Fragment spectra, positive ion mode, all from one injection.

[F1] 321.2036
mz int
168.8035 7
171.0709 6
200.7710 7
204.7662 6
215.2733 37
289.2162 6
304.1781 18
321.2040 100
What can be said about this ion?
No confident match or formula. It comes off at 1390 s.

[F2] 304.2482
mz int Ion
75.8742 5
81.0700 6 C6H9+
95.0856 18 C7H11+
109.1012 22 C8H13+ (loss of C8H21NO4)
111.1168 8 C8H15+ (loss of C8H19NO4)
121.1012 17 C9H13+ (loss of C7H21NO4)
135.1168 7 C10H15+ (loss of C6H19NO4)
163.1483 15 C12H19+ (loss of C4H15NO4)
177.1639 24 C13H21+ (loss of C3H13NO4)
182.1180 12
187.1483 42 C14H19+ (loss of C2H15NO4)
195.1745 7 C13H23O+ (loss of C3H11NO3)
205.1588 67 C14H21O+ (loss of C2H13NO3)
218.8574 17
219.2111 6
223.1693 18 C14H23O2+ (loss of C2H11NO2)
227.2009 11 C14H27O2+ (loss of C2H7NO2)
237.1855 100 C15H25O2+ (loss of CH9NO2)
269.2471 8
273.2061 40 C15H29O4+ (loss of CH5N)
287.2224 11 C16H31O4+ (loss of NH3)
Annotation?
Ion C16H34NO4+, likely [M+NH4]+ of C16H30O4; structure open. Class: Fatty Acyls. Estimated probability 1.00. It comes off at 1387 s.

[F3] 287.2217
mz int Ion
67.0543 9 C5H7+
81.0700 19 C6H9+
83.0855 7 C6H11+
93.0699 6 C7H9+ (loss of C9H22O4)
95.0856 35 C7H11+ (loss of C9H20O4)
97.1012 7 C7H13+ (loss of C9H18O4)
107.0855 14 C8H11+ (loss of C8H20O4)
109.1012 29 C8H13+ (loss of C8H18O4)
111.1168 8 C8H15+ (loss of C8H16O4)
121.1012 34 C9H13+ (loss of C7H18O4)
123.1168 13 C9H15+ (loss of C7H16O4)
131.0857 8 C10H11+ (loss of C6H20O4)
135.1168 16 C10H15+ (loss of C6H16O4)
145.1014 8 C11H13+ (loss of C5H18O4)
149.0962 11 C10H13O+ (loss of C6H18O3)
163.1481 31
177.1638 65 C13H21+ (loss of C3H10O4)
181.1224 6
187.1483 67 C14H19+ (loss of C2H12O4)
195.1745 8 C13H23O+ (loss of C3H8O3)
205.1588 96 C14H21O+ (loss of C2H10O3)
215.0619 12
219.2108 16
223.1693 41 C14H23O2+ (loss of C2H8O2)
237.1851 100 C15H25O2+ (loss of CH6O2)
237.2219 12
241.1797 7 C14H25O3+ (loss of C2H6O)
273.2061 26 C15H29O4+ (loss of CH2)
What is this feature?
Ion C16H31O4+, likely [M+H]+ of C16H30O4; structure open. Class: Fatty Acyls. Estimated probability 0.97. It comes off at 1389 s.
Chance of each structure for C16H30O4 [M+H]+: Dimethyl tetradecanedioate, COC(=O)CCCCCCCCCCCCC(=O)OC, p=0.13; something else, p=0.87

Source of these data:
Listed for the study as a whole: Synechococcus, environmental samples
MS platform: Q Exactive HF
Preparation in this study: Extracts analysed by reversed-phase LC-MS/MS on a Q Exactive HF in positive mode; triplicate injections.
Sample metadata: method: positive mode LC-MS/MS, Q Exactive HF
Dataset: DOM Interlab-LCMS 2021 - Lab24
